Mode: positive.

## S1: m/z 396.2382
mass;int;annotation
74.097;100;C4H12N+
198.149;22;C11H20NO2+
170.154;12;C10H20NO+
182.117;12;C10H16NO2+
100.040;11;C4H6NO2+
57.070;10;C4H9+
309.181;6;
199.144;6;
101.060;5;C5H9O2+
88.113;4;
281.186;3;
188.149;3;
83.086;3;
315.160;2;
319.155;2;
213.128;2;
Assignment: The ion is C21H34NO6+. Another ion of the same compound would help confirm this. Estimated probability 0.95. Retention time: 6.3 min.

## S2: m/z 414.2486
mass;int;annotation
74.097;100;C4H12N+
183.102;20;C10H15O3+
165.091;15;C10H13O2+
83.050;14;C5H7O+
57.071;12;C4H9+
95.086;12;C7H11+
109.065;9;C7H9O+
95.049;9;C6H7O+
123.080;9;C8H11O+
143.070;7;C7H11O3+
107.086;6;C8H11+
161.096;6;C11H13O+
137.096;6;C9H13O+
139.111;5;C9H15O+
97.065;5;C6H9O+
125.060;5;C7H9O2+
140.106;4;
121.101;4;C9H13+
93.070;4;C7H9+
201.112;4;
133.102;4;
179.106;4;
179.144;4;
96.081;4;
207.101;3;
119.086;3;
145.101;3;
81.070;3;
Assignment: The ion is C21H36NO7+. Estimated probability 0.99. Retention time: 6.3 min.

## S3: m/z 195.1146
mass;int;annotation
195.115;100;C8H20O3P+ (precursor)
139.052;15;C4H12O3P+
125.036;13;C3H10O3P+
69.070;9;C5H9+
153.091;7;
153.068;7;C5H14O3P+
107.086;6;C8H11+
135.117;5;
137.036;4;C4H10O3P+
121.042;4;
149.096;4;
93.070;4;C7H9+
121.101;4;
177.105;4;
177.128;4;
55.055;3;C4H7+
57.071;3;C4H9+
137.097;3;
135.081;3;
135.057;3;
121.065;3;
165.070;2;
95.086;2;C7H11+
149.133;2;
91.055;2;C7H7+
149.060;2;
71.086;2;C5H11+
79.055;2;C6H7+
Assignment: C8H20O3P+; most likely C8H19O3P as [M+H]+. No structure assigned. Class: Organic phosphonic acids and derivatives. Estimated probability 0.96. Retention time: 6.3 min.
Possible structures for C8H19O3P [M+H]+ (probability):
- Octylphosphonic acid, CCCCCCCCP(=O)(O)O, p=0.27
- not listed, p=0.73

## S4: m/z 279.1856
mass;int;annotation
236.131;100;C16H16N2+•
237.138;84;C16H17N2+
221.107;28;C15H13N2+
279.185;18;C19H23N2+ (precursor)
208.099;15;C14H12N2+•
264.158;2;
Assignment: C19H23N2+; most likely C19H22N2 as [M+H]+. No structure assigned. Estimated probability 0.91. Retention time: 6.4 min.
Possible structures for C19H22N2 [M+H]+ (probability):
- CCN(c1ccc(-c2cc3ccccc3[nH]2)cc1)C(C)C (in silico), p=0.10
- not listed, p=0.90

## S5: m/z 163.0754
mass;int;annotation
145.065;100;C10H9O+
117.070;77;C9H9+
163.075;17;C10H11O2+ (precursor)
139.982;10;
105.034;6;C7H5O+
116.967;5;
115.055;4;C9H7+
80.946;4;
Assignment: C10H11O2+; most likely C10H10O2 as [M+H]+. No structure assigned. Estimated probability 0.96. Retention time: 6.4 min.

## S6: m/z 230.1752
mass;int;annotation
170.154;100;C10H20NO+
198.149;76;C11H20NO2+
88.113;28;C5H14N+
71.086;12;C5H11+
111.044;10;C6H7O2+
85.065;7;C5H9O+
220.183;7;
220.209;7;
83.050;3;
129.055;3;
110.060;3;
171.880;3;
81.071;3;
104.917;3;
175.980;3;
212.112;3;
91.939;3;
Assignment: C12H24NO3+; most likely C12H23NO3 as [M+H]+. No structure assigned. Class: Fatty Acyls. Estimated probability 0.98. Retention time: 6.4 min.

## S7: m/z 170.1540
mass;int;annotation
170.154;100;C10H20NO+ (precursor)
86.097;20;C5H12N+
128.951;8;
146.961;7;
57.071;3;C4H9+
147.945;2;
92.050;2;
85.065;1;C5H9O+
93.058;1;
88.908;1;
129.935;1;
146.982;1;
88.969;1;
69.070;1;
70.958;1;
55.935;1;
Assignment: The ion is C10H20NO+. Possibly formed in the source. Estimated probability 0.96. Retention time: 6.4 min.

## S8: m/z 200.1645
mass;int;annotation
88.113;100;C5H14N+
200.165;70;C11H22NO2+ (precursor)
71.050;54;C4H7O+
128.951;37;
146.962;32;
126.128;17;C8H16N+
55.935;15;
135.945;13;
153.956;11;
112.076;9;C6H10NO+
158.961;8;
74.097;8;C4H12N+
176.971;8;
168.138;8;C10H18NO+
71.086;7;C5H11+
98.060;6;C5H8NO+
88.969;6;
119.061;6;
125.961;5;
91.055;4;C7H7+
109.066;4;C7H9O+
75.100;4;
107.951;4;
90.948;3;
155.016;3;
113.060;3;
70.959;3;
117.935;3;
Assignment: C11H22NO2+; most likely C11H21NO2 as [M+H]+. No structure assigned. Estimated probability 0.90. Retention time: 6.5 min.

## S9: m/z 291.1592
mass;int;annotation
57.034;100;C3H5O+
219.164;35;
245.153;33;C16H21O2+
291.160;30;C17H23O4+ (precursor)
185.132;27;C14H17+
59.050;27;C3H7O+
157.101;25;C12H13+
159.117;22;C12H15+
227.143;21;C16H19O+
107.086;18;C8H11+
199.148;18;C15H19+
273.147;18;
171.117;17;C13H15+
145.101;17;C11H13+
81.070;14;C6H9+
231.139;14;C15H19O2+
245.118;13;C15H17O3+
185.095;13;
83.050;13;C5H7O+
203.145;12;
199.113;12;C14H15O+
175.112;12;C12H15O+
161.097;12;C11H13O+
159.080;12;C11H11O+
123.080;12;C8H11O+
217.124;11;
143.085;11;
131.086;11;C10H11+
Assignment: The ion is C17H23O4+. Estimated probability 0.99. Retention time: 6.5 min.

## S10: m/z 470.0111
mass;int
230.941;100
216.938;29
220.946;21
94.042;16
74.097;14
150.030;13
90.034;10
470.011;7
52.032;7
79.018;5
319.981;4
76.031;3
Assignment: [M]+ of Iodonitrotetrazolium (C19H13IN5O2); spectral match. O=[N+]([O-])c1ccc(-[n+]2nc(-c3ccccc3)nn2-c2ccc(I)cc2)cc1. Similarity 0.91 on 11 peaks. Retention time: 6.5 min.

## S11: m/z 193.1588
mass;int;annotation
193.159;100;C13H21O+ (precursor)
137.096;70;C9H13O+
175.148;18;C13H19+
109.101;16;C8H13+
135.117;11;C10H15+
151.112;11;C10H15O+
119.086;8;C9H11+
133.101;7;C10H13+
121.101;5;C9H13+
147.117;5;C11H15+
67.055;5;C5H7+
95.086;4;C7H11+
93.070;4;C7H9+
105.070;4;C8H9+
81.070;3;C6H9+
69.070;3;C5H9+
123.080;3;C8H11O+
107.086;3;C8H11+
57.070;2;
147.080;2;
109.065;2;C7H9O+
123.117;2;C9H15+
175.112;2;
133.065;2;
95.049;2;C6H7O+
175.076;2;
79.054;1;C6H7+
120.053;1;
Assignment: Level 3: related to the [M+H]+ ion of Cashmeran, CC1C(C)(C)C2=C(C(=O)CCC2)C1(C)C, with -CH2 (-14.0157 Da). Ion C13H21O+, neutral C13H20O. Suggests one CH2 fewer (demethylated form or lower homolog). The formula is firmer than the structure. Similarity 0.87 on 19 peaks. Retention time: 6.6 min.

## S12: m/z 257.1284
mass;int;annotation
229.134;100;C14H17N2O+
257.129;100;C15H17N2O2+ (precursor)
242.105;90;C14H14N2O2+•
228.089;68;
229.098;51;C13H13N2O2+
212.107;33;C14H14NO+
200.094;27;
201.140;17;C13H17N2+
241.097;17;C14H13N2O2+
184.112;15;C13H14N+
214.108;14;
227.082;11;C13H11N2O2+
213.066;11;C12H9N2O2+
197.082;10;
240.102;10;C15H14NO2+
239.121;9;
211.149;8;
213.103;8;C13H13N2O+
197.133;6;
183.117;6;C14H15+
211.087;6;C13H11N2O+
122.060;5;C7H8NO+
157.101;5;C12H13+
169.102;5;C13H13+
120.045;5;C7H6NO+
92.050;5;C6H6N+
186.115;4;
211.110;4;
Assignment: The ion is C15H17N2O2+. Estimated probability 1.00. Retention time: 6.6 min.

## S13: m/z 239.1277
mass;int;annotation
59.050;100;C3H7O+
105.034;87;C7H5O+
163.075;54;C10H11O2+
57.034;5;C3H5O+
193.101;4;
169.101;4;
211.112;4;
95.086;3;
79.054;3;
123.044;3;
133.102;3;
107.086;3;
196.125;3;
105.070;2;
153.091;2;
137.096;2;
179.071;2;
69.034;2;
224.118;2;
121.101;2;
211.149;2;
197.133;2;
151.076;2;
181.101;2;
135.116;2;
197.115;2;
123.161;2;
Assignment: C13H19O4+; most likely C13H18O4 as [M+H]+. No structure assigned. Estimated probability 0.95. Retention time: 6.8 min.
Possible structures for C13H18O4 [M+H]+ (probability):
- 2-[2-(2-methoxyethoxy)ethoxy]-1-phenylethanone, COCCOCCOCC(=O)c1ccccc1, p=0.14
- 1-(2-hydroxypropoxy)propan-2-yl benzoate, CC(O)COCC(C)OC(=O)c1ccccc1, p=0.09
- not listed, p=0.77

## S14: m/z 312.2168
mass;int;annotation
74.097;100;
57.071;11;C4H9+
58.066;5;
270.267;4;
145.102;3;
95.086;3;
Assignment: The ion is C17H30NO4+. Estimated probability 1.00. Retention time: 6.8 min.

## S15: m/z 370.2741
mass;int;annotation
370.274;100;C24H36NO2+ (precursor)
74.097;39;C4H12N+
112.112;10;C7H14N+
107.086;5;C8H11+
145.101;4;C11H13+
164.143;4;
131.086;4;C10H11+
185.133;3;C14H17+
138.127;3;
152.143;3;C10H18N+
247.172;2;
320.866;2;
266.022;2;
316.938;2;
57.071;2;C4H9+
121.102;2;C9H13+
159.117;2;C12H15+
Assignment: The ion is C24H36NO2+. Estimated probability 0.99. Retention time: 6.8 min.

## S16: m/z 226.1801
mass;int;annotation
180.175;100;C12H22N+
226.180;92;C13H24NO2+ (precursor)
83.086;71;C6H11+
81.070;62;C6H9+
163.148;55;C12H19+
95.086;52;C7H11+
97.102;43;C7H13+
107.086;37;C8H11+
69.070;36;C5H9+
121.101;33;C9H13+
55.055;28;C4H7+
93.070;24;C7H9+
67.055;23;C5H7+
57.071;21;C4H9+
181.159;19;C12H21O+
111.081;17;C7H11O+
198.185;16;C12H24NO+
97.065;16;C6H9O+
124.112;15;C8H14N+
173.132;15;C13H17+
79.055;15;C6H7+
100.076;13;C5H10NO+
114.092;13;C6H12NO+
71.086;12;C5H11+
138.128;11;C9H16N+
109.101;10;C8H13+
86.061;9;C4H8NO+
110.097;9;C7H12N+
Assignment: The ion is C13H24NO2+. Estimated probability 1.00. Retention time: 6.8 min.
Possible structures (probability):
- 13-amino-13-oxotridecanoic acid, NC(=O)CCCCCCCCCCCC(=O)O as [M+H-H2O]+ (in silico), p=0.09
- azacyclotetradecane-2,14-dione, O=C1CCCCCCCCCCCC(=O)N1 as [M+H]+, p=0.03
- 12-(methylamino)-12-oxododecanoic acid, CNC(=O)CCCCCCCCCCC(=O)O as [M+H-H2O]+, p=0.03
- not listed, p=0.85

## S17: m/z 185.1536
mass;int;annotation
109.101;100;C8H13+
67.055;81;C5H7+
185.153;44;C11H21O2+ (precursor)
93.070;37;C7H9+
81.070;33;C6H9+
71.050;32;C4H7O+
149.132;31;C11H17+
107.086;31;C8H11+
85.065;25;C5H9O+
69.071;19;C5H9+
121.101;15;C9H13+
117.980;14;
83.086;13;C6H11+
74.097;12;
97.102;9;C7H13+
116.972;9;
55.055;8;C4H7+
95.086;8;C7H11+
123.117;8;C9H15+
79.055;7;C6H7+
157.101;6;
57.071;6;C4H9+
114.957;6;
111.080;5;C7H11O+
167.143;5;C11H19O+
170.109;4;
97.065;4;C6H9O+
99.081;4;
Assignment: C11H21O2+; most likely C11H20O2 as [M+H]+. No structure assigned. Estimated probability 0.92. Retention time: 6.8 min.

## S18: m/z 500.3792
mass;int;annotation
59.050;100;C3H7O+
74.097;44;
117.091;24;C6H13O2+
57.034;7;C3H5O+
175.133;6;C9H19O3+
57.071;6;C4H9+
233.175;2;
99.081;2;
Assignment: The ion is C24H54NO9+. Estimated probability 0.97. Retention time: 6.9 min.

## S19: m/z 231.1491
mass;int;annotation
122.060;100;C7H8NO+
105.034;67;C7H5O+
162.091;31;C10H12NO+
231.147;18;
79.055;15;C6H7+
185.133;5;
68.050;4;C4H6N+
219.860;4;
171.116;4;
185.095;3;
157.101;3;
207.982;3;
143.085;3;
145.101;3;
213.091;2;
189.126;2;
131.086;2;
Assignment: C14H19N2O+; most likely C14H18N2O as [M+H]+. No structure assigned. Estimated probability 0.96. Retention time: 6.9 min.

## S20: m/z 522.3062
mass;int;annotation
74.097;100;C4H12N+
220.268;11;
57.070;10;C4H9+
Assignment: The ion is C28H44NO8+. Estimated probability 0.91. Retention time: 6.9 min.

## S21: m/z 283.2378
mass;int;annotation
198.149;100;C11H20NO2+
170.154;97;C10H20NO+
196.133;78;C11H18NO2+
168.138;73;C10H18NO+
88.112;21;C5H14N+
86.097;18;C5H12N+
111.044;15;C6H7O2+
70.066;15;C4H8N+
69.071;14;C5H9+
128.070;9;C6H10NO2+
218.758;9;
140.071;8;C7H10NO2+
71.086;8;C5H11+
85.065;8;C5H9O+
283.236;8;C16H31N2O2+ (precursor)
237.127;7;
112.076;7;C6H10NO+
195.116;5;
205.158;5;
107.086;5;C8H11+
171.117;5;
119.085;5;C9H11+
97.065;5;C6H9O+
223.148;5;
100.076;4;C5H10NO+
265.182;4;
223.112;4;
219.174;4;C15H23O+
Assignment: C16H31N2O2+; most likely C16H30N2O2 as [M+H]+. No structure assigned. Estimated probability 0.91. Retention time: 6.9 min.

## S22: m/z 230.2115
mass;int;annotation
69.071;100;C5H9+
83.086;74;C6H11+
177.164;74;C13H21+
97.102;70;C7H13+
95.086;56;C7H11+
121.101;48;C9H13+
55.055;45;C4H7+
57.071;41;C4H9+
135.117;38;C10H15+
195.174;36;C13H23O+
107.086;35;C8H11+
81.070;31;C6H9+
71.086;27;C5H11+
111.117;27;C8H15+
97.065;26;C6H9O+
109.102;26;C8H13+
93.070;24;C7H9+
125.096;23;C8H13O+
111.081;22;C7H11O+
139.112;20;
114.092;18;C6H12NO+
212.201;17;C13H26NO+
67.055;14;C5H7+
115.075;11;C6H11O2+
85.065;11;C5H9O+
85.101;10;C6H13+
123.117;10;C9H15+
100.076;9;C5H10NO+
Assignment: The ion is C13H28NO2+. Estimated probability 0.99. Retention time: 6.9 min.

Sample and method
Source given for the study: environmental samples
Mass spectrometer: Q Exactive
Study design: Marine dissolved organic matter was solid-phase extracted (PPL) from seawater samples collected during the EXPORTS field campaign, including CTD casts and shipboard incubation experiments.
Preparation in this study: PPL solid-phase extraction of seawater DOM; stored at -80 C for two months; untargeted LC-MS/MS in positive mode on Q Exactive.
Sample: setting: shipboard incubation experiment; method: LC-MS/MS positive mode, Q Exactive; material: seawater dissolved organic matter (PPL extract)
Title: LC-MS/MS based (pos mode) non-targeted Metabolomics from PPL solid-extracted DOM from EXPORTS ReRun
